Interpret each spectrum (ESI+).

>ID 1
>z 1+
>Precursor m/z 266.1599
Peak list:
266.1597 : 999 (C11H24NO6+ (precursor))
225.8023 : 16
127.0384 : 32 (C6H7O3+ (C5H17NO3 lost))
104.1064 : 380 (C5H14NO+ (C6H10O5 lost))
99.0435 : 36 (C5H7O2+ (C6H17NO4 lost))
87.0434 : 54 (C4H7O2+ (C7H17NO4 lost))
85.0276 : 30 (C4H5O2+ (C7H19NO4 lost))
Result: Composition C11H24NO6+; not identified further. Class: Organooxygen compounds. RT = 1.6 min

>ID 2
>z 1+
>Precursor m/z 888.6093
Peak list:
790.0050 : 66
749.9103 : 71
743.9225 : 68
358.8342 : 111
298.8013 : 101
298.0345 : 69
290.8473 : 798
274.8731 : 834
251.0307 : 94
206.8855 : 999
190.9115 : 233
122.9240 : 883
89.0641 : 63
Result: Unknown. RT = 1.6 min

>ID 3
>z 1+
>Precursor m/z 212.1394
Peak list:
212.1389 : 966 (C10H18N3O2+ (precursor))
194.1285 : 135 (C10H16N3O+ (H2O lost))
169.0969 : 221 (C8H13N2O2+ (C2H5N lost))
153.0539 : 175
149.0590 : 169
142.0858 : 999 (C7H12NO2+ (C3H6N2 lost))
134.0594 : 89 (C8H8NO+ (C2H10N2O lost))
132.1377 : 183
125.0945 : 85
125.0705 : 93 (C6H9N2O+ (C4H9NO lost))
125.0597 : 85 (C7H9O2+ (C3H9N3 lost))
124.0752 : 197 (C7H10NO+ (C3H8N2O lost))
121.0640 : 53 (C8H9O+ (C2H9N3O lost))
114.1019 : 380 (C5H12N3+ (C5H6O2 lost))
112.0721 : 42
111.0436 : 79 (C6H7O2+ (C4H11N3 lost))
106.0645 : 93 (C7H8N+ (C3H10N2O2 lost))
98.0595 : 347 (C5H8NO+ (C5H10N2O lost))
Result: Composition C10H18N3O2+; not identified further. RT = 1.8 min

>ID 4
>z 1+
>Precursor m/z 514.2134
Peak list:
349.6824 : 41
204.2046 : 43
145.0490 : 151 (C6H9O4+)
131.0698 : 999 (C6H11O3+)
127.0389 : 75 (C6H7O3+)
121.8537 : 40
113.0592 : 88 (C6H9O2+)
90.0545 : 608 (C3H8NO2+)
85.0278 : 104 (C4H5O2+)
Result: Best ion formula, uncertain: C20H36NO14+. RT = 2.0 min

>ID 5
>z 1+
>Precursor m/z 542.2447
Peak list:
145.0492 : 48 (C6H9O4+)
131.0697 : 353 (C6H11O3+)
127.0386 : 23
118.0856 : 999 (C5H12NO2+)
113.0595 : 44 (C6H9O2+)
85.0284 : 23
Result: Best ion formula, uncertain: C22H40NO14+. RT = 2.1 min

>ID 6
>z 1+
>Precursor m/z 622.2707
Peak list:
439.7372 : 57
362.1734 : 51
200.8744 : 54
166.0859 : 934 (C9H12NO2+)
163.0960 : 428 (C7H15O4+)
145.0855 : 165 (C7H13O3+)
131.9700 : 67
131.0700 : 136 (C6H11O3+)
127.0750 : 128 (C7H11O2+)
120.0803 : 999
103.0753 : 134 (C5H11O2+)
Result: The ion is best explained as C27H44NO15+. RT = 2.1 min

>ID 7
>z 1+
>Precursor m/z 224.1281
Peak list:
178.0859 : 92 (C10H12NO2+ (C2H6O lost))
165.0543 : 307 (C9H9O3+ (C3H9N lost))
162.0544 : 503 (C9H8NO2+ (C3H10O lost))
144.0439 : 135 (C9H6NO+ (C3H12O2 lost))
123.0435 : 347 (C7H7O2+ (C5H11NO lost))
121.0642 : 296 (C8H9O+ (C4H9NO2 lost))
119.0483 : 176 (C8H7O+ (C4H11NO2 lost))
95.0486 : 218 (C6H7O+ (C6H11NO2 lost))
93.0694 : 999 (C7H9+ (C5H9NO3 lost))
91.0537 : 214 (C7H7+ (C5H11NO3 lost))
84.0805 : 61 (C5H10N+ (C7H8O3 lost))
Result: Composition C12H18NO3+; not identified further. RT = 2.7 min

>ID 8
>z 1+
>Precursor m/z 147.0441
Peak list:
119.0487 : 675 (C8H7O+ (CO lost))
95.0484 : 48
91.0538 : 999 (C7H7+ (C2O2 lost))
88.0391 : 103
85.9929 : 45
84.0804 : 47
84.0442 : 70
Result: Composition C9H7O2+; not identified further. Possibly formed in the source. RT = 2.7 min

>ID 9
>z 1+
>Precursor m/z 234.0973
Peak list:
148.1823 : 49
124.0753 : 60 (C7H10NO+ (C2H6O5 lost))
111.1381 : 43
104.0703 : 109 (C4H10NO2+ (C5H6O4 lost))
88.9451 : 53
87.0437 : 176 (C4H7O2+ (C5H9NO4 lost))
86.0596 : 999 (C4H8NO+ (C5H8O5 lost))
85.0280 : 388 (C4H5O2+ (C5H11NO4 lost))
Result: Likely formula C9H15NO6 ([M+H]+, ion C9H16NO6+). Class: Carboxylic acids and derivatives. RT = 2.7 min.
Candidates for C9H15NO6 [M+H]+, with the chance of each: O=C(O)CCCNC(=O)CCC(O)C(=O)O (in silico), p=0.14; O=C(O)CCCNC(=O)C(O)CCC(=O)O (in silico), p=0.03; none of these, p=0.83

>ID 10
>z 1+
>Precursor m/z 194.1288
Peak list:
194.1288 : 999 (C10H16N3O+ (precursor))
176.1182 : 577 (C10H14N3+ (H2O lost))
148.0994 : 32
135.0437 : 299
133.0757 : 25 (C8H9N2+ (C2H7NO lost))
126.8313 : 21
107.0488 : 64 (C7H7O+ (C3H9N3 lost))
95.9670 : 20
Result: Composition C10H16N3O+; not identified further. RT = 2.9 min

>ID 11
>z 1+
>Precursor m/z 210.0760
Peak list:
182.0801 : 131 (C9H12NO3+ (CO lost))
164.0709 : 113 (C9H10NO2+ (CH2O2 lost))
150.0546 : 231 (C8H8NO2+ (C2H4O2 lost))
148.0758 : 94 (C9H10NO+ (CH2O3 lost))
140.0698 : 254 (C7H10NO2+ (C3H2O2 lost))
136.0761 : 92 (C8H10NO+ (C2H2O3 lost))
122.0595 : 999 (C7H8NO+ (C3H4O3 lost))
120.0801 : 58 (C8H10N+ (C2H2O4 lost))
118.0646 : 146 (C8H8N+ (C2H4O4 lost))
107.0724 : 98
106.0646 : 259 (C7H8N+ (C3H4O4 lost))
94.0646 : 358 (C6H8N+ (C4H4O4 lost))
93.0572 : 47
Result: Likely formula C10H11NO4 ([M+H]+, ion C10H12NO4+). RT = 2.9 min

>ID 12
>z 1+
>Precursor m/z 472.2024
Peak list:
381.6985 : 29
353.7770 : 25
338.2368 : 27
218.8230 : 28
213.0316 : 27
163.0596 : 24
145.0493 : 112 (C6H9O4+)
131.0698 : 999 (C6H11O3+)
127.0383 : 66 (C6H7O3+)
113.0592 : 156 (C6H9O2+)
111.1192 : 23
97.0278 : 45 (C5H5O2+)
95.0491 : 37
85.0279 : 173 (C4H5O2+)
Result: Likely formula C18H30O13 ([M+NH4]+, ion C18H34NO13+). RT = 3.1 min

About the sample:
Organism or sample type: Sorghum bicolor
Acquired on: Orbitrap Fusion
Run details: method: HSS T3 reversed-phase LC, positive ESI, Orbitrap Fusion; strain: accession PI29; material: root
Study: Sorghum Root Metabolomics
Tags: Sorghum, root, plant
MassIVE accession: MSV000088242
